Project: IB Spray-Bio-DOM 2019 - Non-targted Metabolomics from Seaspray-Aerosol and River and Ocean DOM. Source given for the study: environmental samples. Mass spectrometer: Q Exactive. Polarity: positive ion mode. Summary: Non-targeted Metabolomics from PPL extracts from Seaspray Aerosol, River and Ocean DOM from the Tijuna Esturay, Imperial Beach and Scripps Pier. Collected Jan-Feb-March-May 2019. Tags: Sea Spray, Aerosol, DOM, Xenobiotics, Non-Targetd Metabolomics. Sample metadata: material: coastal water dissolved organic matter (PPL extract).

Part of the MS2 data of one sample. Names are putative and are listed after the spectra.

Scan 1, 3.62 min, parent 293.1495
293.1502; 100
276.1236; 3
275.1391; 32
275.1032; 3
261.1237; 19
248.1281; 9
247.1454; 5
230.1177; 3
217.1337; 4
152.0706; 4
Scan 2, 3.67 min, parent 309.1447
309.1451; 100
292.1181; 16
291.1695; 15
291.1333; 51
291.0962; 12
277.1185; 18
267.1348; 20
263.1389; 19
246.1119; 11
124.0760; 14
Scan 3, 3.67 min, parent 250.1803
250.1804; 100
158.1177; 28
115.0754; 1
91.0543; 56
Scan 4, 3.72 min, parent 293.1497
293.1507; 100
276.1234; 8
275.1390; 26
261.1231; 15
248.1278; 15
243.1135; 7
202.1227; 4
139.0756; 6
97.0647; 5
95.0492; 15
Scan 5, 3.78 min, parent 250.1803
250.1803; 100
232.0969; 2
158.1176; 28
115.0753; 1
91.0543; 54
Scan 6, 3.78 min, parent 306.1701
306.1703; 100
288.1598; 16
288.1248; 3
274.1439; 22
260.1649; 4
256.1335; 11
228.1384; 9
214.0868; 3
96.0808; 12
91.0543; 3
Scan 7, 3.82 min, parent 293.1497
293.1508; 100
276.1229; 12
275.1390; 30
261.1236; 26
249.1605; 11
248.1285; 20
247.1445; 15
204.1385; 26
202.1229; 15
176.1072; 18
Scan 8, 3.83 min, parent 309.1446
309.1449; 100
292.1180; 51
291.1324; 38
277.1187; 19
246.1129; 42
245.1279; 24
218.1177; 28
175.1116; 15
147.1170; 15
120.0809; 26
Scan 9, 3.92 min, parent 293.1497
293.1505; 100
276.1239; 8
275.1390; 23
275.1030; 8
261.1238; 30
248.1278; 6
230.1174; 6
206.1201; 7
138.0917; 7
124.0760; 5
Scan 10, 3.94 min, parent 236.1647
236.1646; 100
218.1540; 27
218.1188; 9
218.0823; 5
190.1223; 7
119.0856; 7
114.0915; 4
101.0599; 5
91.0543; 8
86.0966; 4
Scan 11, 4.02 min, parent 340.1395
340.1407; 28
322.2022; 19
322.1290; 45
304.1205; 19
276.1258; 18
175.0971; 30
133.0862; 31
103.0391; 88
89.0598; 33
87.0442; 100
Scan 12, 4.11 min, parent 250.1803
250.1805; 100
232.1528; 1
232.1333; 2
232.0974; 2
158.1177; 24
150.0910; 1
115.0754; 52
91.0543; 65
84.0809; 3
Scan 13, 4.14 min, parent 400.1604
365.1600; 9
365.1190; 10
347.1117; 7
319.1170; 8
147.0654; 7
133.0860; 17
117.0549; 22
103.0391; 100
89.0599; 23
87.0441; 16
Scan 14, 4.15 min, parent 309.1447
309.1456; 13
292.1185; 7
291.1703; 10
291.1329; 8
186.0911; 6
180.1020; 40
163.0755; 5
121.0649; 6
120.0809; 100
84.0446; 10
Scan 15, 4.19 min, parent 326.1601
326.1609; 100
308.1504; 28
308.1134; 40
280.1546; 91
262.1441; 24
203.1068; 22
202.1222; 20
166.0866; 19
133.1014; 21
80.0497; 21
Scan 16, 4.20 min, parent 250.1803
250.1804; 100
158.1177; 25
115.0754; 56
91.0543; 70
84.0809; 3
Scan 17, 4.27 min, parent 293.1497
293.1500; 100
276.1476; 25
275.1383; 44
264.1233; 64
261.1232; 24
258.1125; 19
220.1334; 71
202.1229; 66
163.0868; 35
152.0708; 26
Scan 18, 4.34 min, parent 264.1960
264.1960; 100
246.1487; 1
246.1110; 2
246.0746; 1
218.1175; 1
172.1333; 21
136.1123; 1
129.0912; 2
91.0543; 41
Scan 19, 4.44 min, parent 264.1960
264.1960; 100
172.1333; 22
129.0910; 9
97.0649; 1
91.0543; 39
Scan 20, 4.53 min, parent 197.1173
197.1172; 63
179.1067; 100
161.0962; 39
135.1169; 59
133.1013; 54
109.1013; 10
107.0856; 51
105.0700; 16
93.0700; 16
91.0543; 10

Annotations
1 (293.1495): Ion formula C15H21N2O4+; adduct and structure open.
Peaks:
- m/z 293.1502 precursor
- m/z 276.1236 C15H18NO4+ (loss of NH3)
- m/z 275.1391 C15H19N2O3+ (loss of H2O)
- m/z 261.1237 C14H17N2O3+ (loss of CH4O)
- m/z 248.1281 C14H18NO3+ (loss of CH3NO)
- m/z 230.1177 C14H16NO2+ (loss of CH5NO2)
- m/z 217.1337 C13H17N2O+ (loss of C2H4O3)
- m/z 152.0706 C8H10NO2+
2 (309.1447): Ion formula C15H21N2O5+; adduct and structure open. Confidence 0.99.
Peaks:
- m/z 309.1451 precursor
- m/z 292.1181 C15H18NO5+ (loss of NH3)
- m/z 291.1333 C15H19N2O4+ (loss of H2O)
- m/z 277.1185 C14H17N2O4+ (loss of CH4O)
- m/z 267.1348 C13H19N2O4+ (loss of C2H2O)
- m/z 263.1389 C14H19N2O3+ (loss of CH2O2)
- m/z 246.1119 C14H16NO3+ (loss of CH5NO2)
- m/z 124.0760 C7H10NO+
3 (250.1803): Likely formula C15H24NO2 ([M]+, ion C15H24NO2+).
Peaks:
- m/z 250.1804 precursor
- m/z 158.1177 C8H16NO2+ (loss of C7H8)
- m/z 91.0543 C7H7+
Structure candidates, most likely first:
- 0.21 C[N+](C)(CCCCCC(=O)O)Cc1ccccc1 as [M]+ (in silico)
- 0.03 8-(benzylamino)octanoic acid, O=C(O)CCCCCCCNCc1ccccc1 as [M+H]+
- 0.76 something else
4 (293.1497): Ion formula C15H21N2O4+; adduct and structure open. Confidence 0.99.
Peaks:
- m/z 293.1507 precursor
- m/z 276.1234 C15H18NO4+ (loss of NH3)
- m/z 275.1390 C15H19N2O3+ (loss of H2O)
- m/z 261.1231 C14H17N2O3+ (loss of CH4O)
- m/z 248.1278 C14H18NO3+ (loss of CH3NO)
- m/z 243.1135 C14H15N2O2+ (loss of CH6O2)
- m/z 202.1227 C13H16NO+ (loss of C2H5NO3)
- m/z 139.0756 C8H11O2+
- m/z 97.0647 C6H9O+
- m/z 95.0492 C6H7O+
Structure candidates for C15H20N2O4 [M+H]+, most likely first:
- 0.05 Epiderstatin, CC1CC(C)C(O)=NC1=CC(=O)CC1CC(=O)N=C(O)C1
- 0.05 Bripiodionen, CC(C)C1OC(=C2C(=O)C(CC(N)=O)N=C2O)C=CC1C
- 0.90 something else
5 (250.1803): Likely formula C15H24NO2 ([M]+, ion C15H24NO2+).
Peaks:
- m/z 250.1803 precursor
- m/z 158.1176 C8H16NO2+ (loss of C7H8)
- m/z 91.0543 C7H7+
Structure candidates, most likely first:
- 0.21 C[N+](C)(CCCCCC(=O)O)Cc1ccccc1 as [M]+ (in silico)
- 0.03 8-(benzylamino)octanoic acid, O=C(O)CCCCCCCNCc1ccccc1 as [M+H]+
- 0.76 something else
6 (306.1701): Likely formula C17H23NO4 ([M+H]+, ion C17H24NO4+).
Peaks:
- m/z 306.1703 precursor
- m/z 288.1598 C17H22NO3+ (loss of H2O)
- m/z 274.1439 C16H20NO3+ (loss of CH4O)
- m/z 260.1649 C16H22NO2+ (loss of CH2O2)
- m/z 256.1335 C16H18NO2+ (loss of CH6O2)
- m/z 228.1384 C15H18NO+ (loss of C2H6O3)
- m/z 96.0808 C6H10N+
- m/z 91.0543 C7H7+
7 (293.1497): Ion formula C15H21N2O4+; adduct and structure open.
Peaks:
- m/z 293.1508 precursor
- m/z 276.1229 C15H18NO4+ (loss of NH3)
- m/z 275.1390 C15H19N2O3+ (loss of H2O)
- m/z 261.1236 C14H17N2O3+ (loss of CH4O)
- m/z 249.1605 C14H21N2O2+ (loss of CO2)
- m/z 248.1285 C14H18NO3+ (loss of CH3NO)
- m/z 247.1445 C14H19N2O2+ (loss of CH2O2)
- m/z 204.1385 C13H18NO+ (loss of C2H3NO3)
- m/z 202.1229 C13H16NO+ (loss of C2H5NO3)
- m/z 176.1072 C11H14NO+
8 (309.1446): Ion formula C15H21N2O5+; adduct and structure open. Confidence 0.99.
Peaks:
- m/z 309.1449 precursor
- m/z 292.1180 C15H18NO5+ (loss of NH3)
- m/z 277.1187 C14H17N2O4+ (loss of CH4O)
- m/z 246.1129 C14H16NO3+ (loss of CH5NO2)
- m/z 245.1279 C14H17N2O2+ (loss of CH2O2 + H2O)
- m/z 218.1177 C13H16NO2+ (loss of C2H5NO3)
- m/z 175.1116 C12H15O+
- m/z 147.1170 C11H15+
- m/z 120.0809 C8H10N+
9 (293.1497): Ion formula C15H21N2O4+; adduct and structure open.
Peaks:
- m/z 293.1505 precursor
- m/z 276.1239 C15H18NO4+ (loss of NH3)
- m/z 275.1390 C15H19N2O3+ (loss of H2O)
- m/z 261.1238 C14H17N2O3+ (loss of CH4O)
- m/z 248.1278 C14H18NO3+ (loss of CH3NO)
- m/z 230.1174 C14H16NO2+ (loss of CH5NO2)
- m/z 138.0917 C8H12NO+
- m/z 124.0760 C7H10NO+
Structure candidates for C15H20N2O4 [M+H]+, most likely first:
- 0.26 Epiderstatin, CC1CC(C)C(O)=NC1=CC(=O)CC1CC(=O)N=C(O)C1
- 0.23 Bripiodionen, CC(C)C1OC(=C2C(=O)C(CC(N)=O)N=C2O)C=CC1C
- 0.51 something else
10 (236.1647): Ion formula C14H22NO2+; adduct and structure open.
Peaks:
- m/z 236.1646 precursor
- m/z 218.1540 C14H20NO+ (loss of H2O)
- m/z 190.1223 C12H16NO+ (loss of C2H6O)
- m/z 119.0856 C9H11+
- m/z 114.0915 C6H12NO+
- m/z 101.0599 C5H9O2+
- m/z 91.0543 C7H7+
- m/z 86.0966 C5H12N+
11 (340.1395): Ion formula C16H22NO7+; adduct and structure open.
Peaks:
- m/z 340.1407 precursor
- m/z 322.1290 C16H20NO6+ (loss of H2O)
- m/z 175.0971 C8H15O4+
- m/z 133.0862 C6H13O3+
- m/z 103.0391 C4H7O3+
- m/z 89.0598 C4H9O2+
- m/z 87.0442 C4H7O2+
12 (250.1803): Likely formula C15H24NO2 ([M]+, ion C15H24NO2+). Confidence 0.76.
Peaks:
- m/z 250.1805 precursor
- m/z 158.1177 C8H16NO2+ (loss of C7H8)
- m/z 115.0754 C6H11O2+
- m/z 91.0543 C7H7+
- m/z 84.0809 C5H10N+
Structure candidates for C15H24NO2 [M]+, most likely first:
- 0.08 COC(=O)CCCC[N+](C)(C)Cc1ccccc1 (in silico)
- 0.03 C[N+](C)(CCCCCC(=O)O)Cc1ccccc1 (in silico)
- 0.03 benzyl-dimethyl-(3-propanoyloxypropyl)azanium, CCC(=O)OCCC[N+](C)(C)Cc1ccccc1
- 0.86 something else
13 (400.1604): Likely formula C18H22O9 ([M+NH4]+, ion C18H26NO9+).
Peaks:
- m/z 319.1170 C17H19O6+ (loss of CH7NO3)
- m/z 147.0654 C6H11O4+
- m/z 133.0860 C6H13O3+
- m/z 117.0549 C5H9O3+
- m/z 103.0391 C4H7O3+
- m/z 89.0599 C4H9O2+
- m/z 87.0441 C4H7O2+
14 (309.1447): Likely formula C15H20N2O5 ([M+H]+, ion C15H21N2O5+).
Peaks:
- m/z 309.1456 precursor
- m/z 292.1185 C15H18NO5+ (loss of NH3)
- m/z 186.0911 C12H12NO+
- m/z 180.1020 C10H14NO2+
- m/z 163.0755 C10H11O2+
- m/z 121.0649 C8H9O+
- m/z 120.0809 C8H10N+
- m/z 84.0446 C4H6NO+
Structure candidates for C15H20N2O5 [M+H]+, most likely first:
- 0.23 COC(=O)C(Cc1ccccc1)NC(=O)CCC(N)C(=O)O (in silico)
- 0.77 something else
15 (326.1601): Likely formula C16H23NO6 ([M+H]+, ion C16H24NO6+).
Peaks:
- m/z 326.1609 precursor
- m/z 308.1504 C16H22NO5+ (loss of H2O)
- m/z 280.1546 C15H22NO4+ (loss of CH2O2)
- m/z 262.1441 C15H20NO3+ (loss of CH2O2 + H2O)
- m/z 203.1068 C13H15O2+
- m/z 202.1222 C13H16NO+
- m/z 166.0866 C9H12NO2+
- m/z 133.1014 C10H13+
- m/z 80.0497 C5H6N+
Structure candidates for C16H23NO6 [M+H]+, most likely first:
- 0.09 COC(=O)CC1C(C(C)=CC=CC(C)C(=O)O)CNC1C(=O)O (in silico)
- 0.06 CC(=CC=CC(C)(C)C(=O)O)C1CNC(C(=O)O)C1CC(=O)O
- 0.03 COC(=O)C(C)C=CC=C(C)C1CNC(C(=O)O)C1CC(=O)O (in silico)
- 0.82 something else
16 (250.1803): Likely formula C15H24NO2 ([M]+, ion C15H24NO2+).
Peaks:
- m/z 250.1804 precursor
- m/z 158.1177 C8H16NO2+ (loss of C7H8)
- m/z 115.0754 C6H11O2+
- m/z 91.0543 C7H7+
- m/z 84.0809 C5H10N+
Structure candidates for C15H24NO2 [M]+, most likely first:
- 0.08 COC(=O)CCCC[N+](C)(C)Cc1ccccc1 (in silico)
- 0.03 C[N+](C)(CCCCCC(=O)O)Cc1ccccc1 (in silico)
- 0.03 benzyl-dimethyl-(3-propanoyloxypropyl)azanium, CCC(=O)OCCC[N+](C)(C)Cc1ccccc1
- 0.86 something else
17 (293.1497): Likely formula C15H20N2O4 ([M+H]+, ion C15H21N2O4+).
Peaks:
- m/z 293.1500 precursor
- m/z 276.1476 C15H20N2O3+•
- m/z 275.1383 C15H19N2O3+ (loss of H2O)
- m/z 264.1233 C14H18NO4+ (loss of CH3N)
- m/z 261.1232 C14H17N2O3+ (loss of CH4O)
- m/z 258.1125 C15H16NO3+ (loss of H2O + NH3)
- m/z 220.1334 C13H18NO2+ (loss of C2H3NO2)
- m/z 202.1229 C13H16NO+ (loss of C2H5NO3)
- m/z 163.0868 C9H11N2O+
- m/z 152.0708 C8H10NO2+
18 (264.1960): Likely formula C16H26NO2 ([M]+, ion C16H26NO2+).
Peaks:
- m/z 264.1960 precursor
- m/z 172.1333 C9H18NO2+ (loss of C7H8)
- m/z 129.0912 C7H13O2+
- m/z 91.0543 C7H7+
Structure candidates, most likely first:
- 0.21 COC(=O)CCCCC[N+](C)(C)Cc1ccccc1 as [M]+ (in silico)
- 0.09 methyl 6-[benzyl(ethyl)amino]hexanoate, CCN(CCCCCC(=O)OC)Cc1ccccc1 as [M+H]+
- 0.70 something else
19 (264.1960): Ion formula C16H26NO2+; adduct and structure open. Confidence 1.00.
Peaks:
- m/z 264.1960 precursor
- m/z 172.1333 C9H18NO2+ (loss of C7H8)
- m/z 129.0910 C7H13O2+
- m/z 91.0543 C7H7+
20 (197.1173): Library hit: Loliolide; C11H16O3; [M+H]+; CC1(C)CC(O)CC2(C)OC(=O)C=C12.
Peaks:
- m/z 197.1172 precursor
- m/z 179.1067 C11H15O2+ (loss of H2O)
- m/z 161.0962 C11H13O+ (loss of 2 H2O)
- m/z 135.1169 C10H15+ (loss of CH2O3)
- m/z 133.1013 C10H13+ (loss of CH2O2 + H2O)
- m/z 109.1013 C8H13+ (loss of C3H4O3)
- m/z 107.0856 C8H11+ (loss of C3H6O3)
- m/z 105.0700 C8H9+ (loss of C3H8O3)
- m/z 93.0700 C7H9+
- m/z 91.0543 C7H7+
